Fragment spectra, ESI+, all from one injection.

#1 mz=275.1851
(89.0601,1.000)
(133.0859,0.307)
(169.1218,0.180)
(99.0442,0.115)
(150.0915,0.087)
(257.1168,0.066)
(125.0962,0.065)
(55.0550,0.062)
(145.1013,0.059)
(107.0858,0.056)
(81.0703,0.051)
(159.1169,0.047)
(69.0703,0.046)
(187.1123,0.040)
Ion formula C14H27O5+; adduct and structure open. (p = 0.94). Retention 5.4 min.
Annotated peaks: 169.1218: C10H17O2+; 159.1169: C12H15+; 145.1013: C11H13+; 133.0859: C6H13O3+; 125.0962: C8H13O+; 107.0858: C8H11+; 99.0442: C5H7O2+; 89.0601: C4H9O2+; 81.0703: C6H9+; 69.0703: C5H9+; 55.0550: C4H7+

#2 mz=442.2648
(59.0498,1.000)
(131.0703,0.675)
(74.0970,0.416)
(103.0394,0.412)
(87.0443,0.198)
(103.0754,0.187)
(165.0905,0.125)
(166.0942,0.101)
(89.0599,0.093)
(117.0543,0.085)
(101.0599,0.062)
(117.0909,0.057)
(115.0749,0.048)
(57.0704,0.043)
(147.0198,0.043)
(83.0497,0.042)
Ion formula C19H40NO10+; adduct and structure open. (p = 0.95). Retention 5.4 min.
Annotated peaks: 165.0905: C10H13O2+; 131.0703: C6H11O3+; 117.0909: C6H13O2+; 117.0543: C5H9O3+; 115.0749: C6H11O2+; 103.0754: C5H11O2+; 103.0394: C4H7O3+; 101.0599: C5H9O2+; 89.0599: C4H9O2+; 87.0443: C4H7O2+; 83.0497: C5H7O+; 59.0498: C3H7O+; 57.0704: C4H9+

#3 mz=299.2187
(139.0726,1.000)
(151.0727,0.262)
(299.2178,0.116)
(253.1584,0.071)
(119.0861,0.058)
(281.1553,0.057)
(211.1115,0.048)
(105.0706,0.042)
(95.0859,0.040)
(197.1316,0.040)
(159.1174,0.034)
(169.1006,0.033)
Ion C13H27N6O2+, likely [M+H]+ of C13H26N6O2; structure open. (p = 0.94). Retention 5.4 min.
Annotated peaks: 299.2178: C13H27N6O2+ (precursor); 119.0861: C9H11+; 105.0706: C8H9+; 95.0859: C7H11+
Candidates for C13H26N6O2 [M+H]+, with the chance of each: 2-N,4-N-bis(butoxymethyl)-1,3,5-triazine-2,4,6-triamine, CCCCOCNc1nc(N)nc(NCOCCCC)n1, p=42%; 2-N,2-N-bis(butoxymethyl)-1,3,5-triazine-2,4,6-triamine, CCCCOCN(COCCCC)c1nc(N)nc(N)n1, p=22%; not listed, p=36%

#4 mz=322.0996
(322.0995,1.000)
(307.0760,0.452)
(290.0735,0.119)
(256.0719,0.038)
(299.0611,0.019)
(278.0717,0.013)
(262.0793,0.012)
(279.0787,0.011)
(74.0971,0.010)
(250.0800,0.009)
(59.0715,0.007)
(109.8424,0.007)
Ion C15H14F2N3O3+, likely [M+H]+ of C15H13F2N3O3; structure open. (p = 0.90). Retention 5.4 min.
Annotated peaks: 322.0995: C15H14F2N3O3+ (precursor); 307.0760: C14H11F2N3O3+•; 290.0735: C14H10F2N3O2+; 256.0719: C13H10N3O3+

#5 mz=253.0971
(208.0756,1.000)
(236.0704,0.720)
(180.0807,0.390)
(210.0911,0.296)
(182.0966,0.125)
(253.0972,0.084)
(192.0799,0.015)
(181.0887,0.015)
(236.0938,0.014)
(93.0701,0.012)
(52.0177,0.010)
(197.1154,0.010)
Ion C15H13N2O2+, likely [M+H]+ of C15H12N2O2; structure open. Likely class: Benzazepines. (p = 1.00). Retention 5.4 min.
Annotated peaks: 253.0972: C15H13N2O2+ (precursor); 236.0704: C15H10NO2+; 210.0911: C14H12NO+; 208.0756: C14H10NO+; 182.0966: C13H12N+; 180.0807: C13H10N+

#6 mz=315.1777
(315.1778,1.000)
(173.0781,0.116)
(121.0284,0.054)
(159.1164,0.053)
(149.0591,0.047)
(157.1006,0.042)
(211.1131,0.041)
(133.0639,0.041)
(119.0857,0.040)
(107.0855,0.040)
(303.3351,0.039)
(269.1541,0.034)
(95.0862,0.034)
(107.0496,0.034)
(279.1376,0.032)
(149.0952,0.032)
Ion formula C14H28NaO6+; adduct and structure open. Another ion of the same compound would help confirm this. (p = 0.90). Retention 5.5 min.
Annotated peaks: 315.1778: C14H28NaO6+ (precursor); 173.0781: C6H14NaO4+; 159.1164: C12H15+; 157.1006: C12H13+; 149.0591: C9H9O2+; 121.0284: C7H5O2+; 119.0857: C9H11+; 107.0855: C8H11+; 107.0496: C7H7O+; 95.0862: C7H11+

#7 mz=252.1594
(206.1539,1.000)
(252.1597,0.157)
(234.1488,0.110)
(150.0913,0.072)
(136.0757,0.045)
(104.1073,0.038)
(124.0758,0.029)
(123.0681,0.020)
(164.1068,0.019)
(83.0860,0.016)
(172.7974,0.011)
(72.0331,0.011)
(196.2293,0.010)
Ion C14H22NO3+, likely [M+H]+ of C14H21NO3; structure open. (p = 0.98). Retention 5.5 min.
Annotated peaks: 252.1597: C14H22NO3+ (precursor); 234.1488: C14H20NO2+; 206.1539: C13H20NO+; 150.0913: C9H12NO+; 136.0757: C8H10NO+
Candidates for C14H21NO3 [M+H]+, with the chance of each: 2-(4-methoxyanilino)heptanoic acid, CCCCCC(Nc1ccc(OC)cc1)C(=O)O, p=15%; 2-(4-methoxyanilino)-3-methylhexanoic acid, CCCC(C)C(Nc1ccc(OC)cc1)C(=O)O, p=3%; not listed, p=82%

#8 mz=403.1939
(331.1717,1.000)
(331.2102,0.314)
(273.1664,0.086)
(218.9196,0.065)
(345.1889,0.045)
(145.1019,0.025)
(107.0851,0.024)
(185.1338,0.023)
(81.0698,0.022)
Not annotated. Retention 5.5 min.

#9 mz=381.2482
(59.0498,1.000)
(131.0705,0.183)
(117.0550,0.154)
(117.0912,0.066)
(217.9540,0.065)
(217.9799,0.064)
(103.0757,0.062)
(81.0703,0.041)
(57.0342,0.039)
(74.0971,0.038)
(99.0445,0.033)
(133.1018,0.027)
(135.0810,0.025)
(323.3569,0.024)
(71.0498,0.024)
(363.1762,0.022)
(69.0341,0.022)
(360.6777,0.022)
Ion C18H37O8+, likely [M+H]+ of C18H36O8; structure open. Likely class: Organooxygen compounds. (p = 0.91). Retention 5.5 min.
Annotated peaks: 131.0705: C6H11O3+; 117.0912: C6H13O2+; 117.0550: C5H9O3+; 103.0757: C5H11O2+; 81.0703: C6H9+; 59.0498: C3H7O+
Candidates for C18H36O8 [M+H]+, with the chance of each: CC(O)COC(C)COC(C)COC(C)COC(C)COC(C)C(=O)O (in silico), p=18%; CC(O)COC(C)COC(C)COC(C)C(=O)OC(C)COC(C)CO, p=5%; CC(O)COC(C)COC(C)COC(C)COC(C)COCCC(=O)O, p=3%; not listed, p=74%

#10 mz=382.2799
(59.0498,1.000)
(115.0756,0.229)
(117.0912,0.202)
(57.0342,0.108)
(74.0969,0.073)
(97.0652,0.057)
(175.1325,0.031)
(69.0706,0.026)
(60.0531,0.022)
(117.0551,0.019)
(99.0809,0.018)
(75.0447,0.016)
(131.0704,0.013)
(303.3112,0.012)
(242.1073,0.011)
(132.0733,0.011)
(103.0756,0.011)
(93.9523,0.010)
Ion C18H40NO7+, likely [M+NH4]+ of C18H36O7; structure open. Likely class: Organooxygen compounds. (p = 0.96). Retention 5.6 min.
Annotated peaks: 117.0912: C6H13O2+; 115.0756: C6H11O2+; 97.0652: C6H9O+; 59.0498: C3H7O+; 57.0342: C3H5O+

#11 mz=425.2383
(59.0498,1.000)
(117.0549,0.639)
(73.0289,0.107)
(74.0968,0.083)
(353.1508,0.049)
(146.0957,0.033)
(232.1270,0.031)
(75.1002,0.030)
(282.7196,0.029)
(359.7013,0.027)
Ion formula C19H37O10+; adduct and structure open. Another ion of the same compound would help confirm this. (p = 0.93). Retention 5.6 min.
Annotated peaks: 117.0549: C5H9O3+; 73.0289: C3H5O2+; 59.0498: C3H7O+

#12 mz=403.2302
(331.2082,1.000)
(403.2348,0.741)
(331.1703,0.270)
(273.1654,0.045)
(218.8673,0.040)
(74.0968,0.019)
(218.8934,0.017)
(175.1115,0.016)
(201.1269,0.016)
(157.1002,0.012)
Unknown. Retention 5.6 min.

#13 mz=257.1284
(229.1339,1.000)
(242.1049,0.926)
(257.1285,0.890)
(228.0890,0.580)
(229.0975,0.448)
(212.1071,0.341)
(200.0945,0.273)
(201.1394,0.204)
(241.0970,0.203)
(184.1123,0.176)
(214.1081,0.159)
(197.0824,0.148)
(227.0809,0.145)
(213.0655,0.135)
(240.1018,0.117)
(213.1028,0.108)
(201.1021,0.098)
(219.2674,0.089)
Ion formula C15H17N2O2+; adduct and structure open. (p = 1.00). Retention 5.7 min.
Annotated peaks: 257.1285: C15H17N2O2+ (precursor); 242.1049: C14H14N2O2+•; 241.0970: C14H13N2O2+; 240.1018: C15H14NO2+; 229.1339: C14H17N2O+; 229.0975: C13H13N2O2+; 228.0890: C13H12N2O2+•; 227.0809: C13H11N2O2+; 213.1028: C13H13N2O+; 213.0655: C12H9N2O2+; 212.1071: C14H14NO+; 201.1394: C13H17N2+; 201.1021: C12H13N2O+; 200.0945: C12H12N2O+•; 184.1123: C13H14N+

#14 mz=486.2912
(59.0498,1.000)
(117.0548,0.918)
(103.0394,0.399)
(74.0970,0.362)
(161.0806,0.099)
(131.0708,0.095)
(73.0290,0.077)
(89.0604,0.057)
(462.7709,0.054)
Ion formula C21H44NO11+; adduct and structure open. (p = 0.99). Retention 5.7 min.
Annotated peaks: 161.0806: C7H13O4+; 131.0708: C6H11O3+; 117.0548: C5H9O3+; 103.0394: C4H7O3+; 89.0604: C4H9O2+; 73.0290: C3H5O2+; 59.0498: C3H7O+

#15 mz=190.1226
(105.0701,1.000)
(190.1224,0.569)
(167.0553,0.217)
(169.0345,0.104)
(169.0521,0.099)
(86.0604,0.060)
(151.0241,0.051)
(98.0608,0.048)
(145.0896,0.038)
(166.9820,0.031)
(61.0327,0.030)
Ion formula C12H16NO+; adduct and structure open. (p = 0.99). Retention 5.7 min.
Annotated peaks: 190.1224: C12H16NO+ (precursor); 105.0701: C8H9+; 98.0608: C5H8NO+; 86.0604: C4H8NO+

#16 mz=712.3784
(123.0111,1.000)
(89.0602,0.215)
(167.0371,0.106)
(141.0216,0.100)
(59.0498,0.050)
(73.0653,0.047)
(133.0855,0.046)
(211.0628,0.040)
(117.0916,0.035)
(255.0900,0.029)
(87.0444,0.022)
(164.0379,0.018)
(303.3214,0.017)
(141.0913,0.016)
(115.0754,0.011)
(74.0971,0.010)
Formula only (level 4): C40H47F2N7O3, [M+H]+. Retention 5.7 min.
Annotated peaks: 211.0628: C8H8FN4O2+; 73.0653: C4H9O+; 59.0498: C3H7O+

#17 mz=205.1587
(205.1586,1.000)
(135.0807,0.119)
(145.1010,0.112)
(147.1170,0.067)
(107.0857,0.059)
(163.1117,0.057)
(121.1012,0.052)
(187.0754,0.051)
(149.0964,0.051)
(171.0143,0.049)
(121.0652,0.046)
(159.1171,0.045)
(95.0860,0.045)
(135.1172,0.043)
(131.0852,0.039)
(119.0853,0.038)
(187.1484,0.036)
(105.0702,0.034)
Ion formula C14H21O+; adduct and structure open. (p = 1.00). Retention 5.8 min.
Annotated peaks: 205.1586: C14H21O+ (precursor); 187.1484: C14H19+; 163.1117: C11H15O+; 159.1171: C12H15+; 149.0964: C10H13O+; 147.1170: C11H15+; 145.1010: C11H13+; 135.1172: C10H15+; 135.0807: C9H11O+; 131.0852: C10H11+; 121.1012: C9H13+; 121.0652: C8H9O+; 119.0853: C9H11+; 107.0857: C8H11+; 105.0702: C8H9+; 95.0860: C7H11+

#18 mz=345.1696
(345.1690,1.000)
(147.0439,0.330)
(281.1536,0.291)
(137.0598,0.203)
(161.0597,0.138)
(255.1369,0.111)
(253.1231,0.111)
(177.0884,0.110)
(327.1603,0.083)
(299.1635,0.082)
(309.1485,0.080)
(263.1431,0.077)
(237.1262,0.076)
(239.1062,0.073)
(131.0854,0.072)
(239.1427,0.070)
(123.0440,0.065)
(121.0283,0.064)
Ion formula C20H25O5+; adduct and structure open. (p = 1.00). Retention 5.8 min.
Annotated peaks: 345.1690: C20H25O5+ (precursor); 327.1603: C20H23O4+; 309.1485: C20H21O3+; 281.1536: C19H21O2+; 263.1431: C19H19O+; 253.1231: C17H17O2+; 239.1427: C17H19O+; 239.1062: C16H15O2+; 161.0597: C10H9O2+; 147.0439: C9H7O2+; 137.0598: C8H9O2+; 131.0854: C10H11+; 123.0440: C7H7O2+; 121.0283: C7H5O2+

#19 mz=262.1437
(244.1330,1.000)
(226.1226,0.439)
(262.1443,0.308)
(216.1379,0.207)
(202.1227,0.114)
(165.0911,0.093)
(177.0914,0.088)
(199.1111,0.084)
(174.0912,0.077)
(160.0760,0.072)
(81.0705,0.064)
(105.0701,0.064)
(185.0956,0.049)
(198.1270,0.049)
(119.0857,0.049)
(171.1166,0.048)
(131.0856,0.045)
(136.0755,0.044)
Ion C15H20NO3+, likely [M+H]+ of C15H19NO3; structure open. (p = 0.85). Retention 5.8 min.
Annotated peaks: 262.1443: C15H20NO3+ (precursor); 244.1330: C15H18NO2+; 226.1226: C15H16NO+; 216.1379: C14H18NO+; 202.1227: C13H16NO+; 199.1111: C14H15O+; 185.0956: C13H13O+; 177.0914: C11H13O2+; 174.0912: C11H12NO+; 171.1166: C13H15+; 165.0911: C10H13O2+; 160.0760: C10H10NO+; 136.0755: C8H10NO+; 131.0856: C10H11+; 119.0857: C9H11+; 105.0701: C8H9+; 81.0705: C6H9+

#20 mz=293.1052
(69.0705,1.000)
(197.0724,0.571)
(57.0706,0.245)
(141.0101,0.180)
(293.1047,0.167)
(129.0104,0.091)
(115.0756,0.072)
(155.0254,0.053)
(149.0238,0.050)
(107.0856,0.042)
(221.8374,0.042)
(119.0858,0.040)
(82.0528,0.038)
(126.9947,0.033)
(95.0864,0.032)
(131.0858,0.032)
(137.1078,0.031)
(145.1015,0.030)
Best structure, with high confidence: Climbazole, CC(C)(C)C(=O)C(Oc1ccc(Cl)cc1)n1ccnc1 (C15H17ClN2O2, [M+H]+). (p = 0.98). Retention 5.8 min.
Annotated peaks: 293.1047: C15H18ClN2O2+ (precursor); 197.0724: C11H14ClO+; 155.0254: C8H8ClO+; 141.0101: C7H6ClO+; 129.0104: C6H6ClO+ (piece *Oc1ccc(Cl)cc1); 119.0858: C9H11+; 115.0756: C6H11O2+; 107.0856: C8H11+; 69.0705: C5H9+; 57.0706: C4H9+ (piece *C(C)(C)C)
Candidates for C15H17ClN2O2 [M+H]+, with the chance of each: Climbazole, CC(C)(C)C(=O)C(Oc1ccc(Cl)cc1)n1ccnc1, p=98%; not listed, p=2%

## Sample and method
Source given for the study: environmental samples
MS platform: Q Exactive HF
Preparation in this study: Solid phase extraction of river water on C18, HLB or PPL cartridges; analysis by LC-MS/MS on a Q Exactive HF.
Extract: C18 solid phase extraction
Material: river water dissolved organic matter
Study: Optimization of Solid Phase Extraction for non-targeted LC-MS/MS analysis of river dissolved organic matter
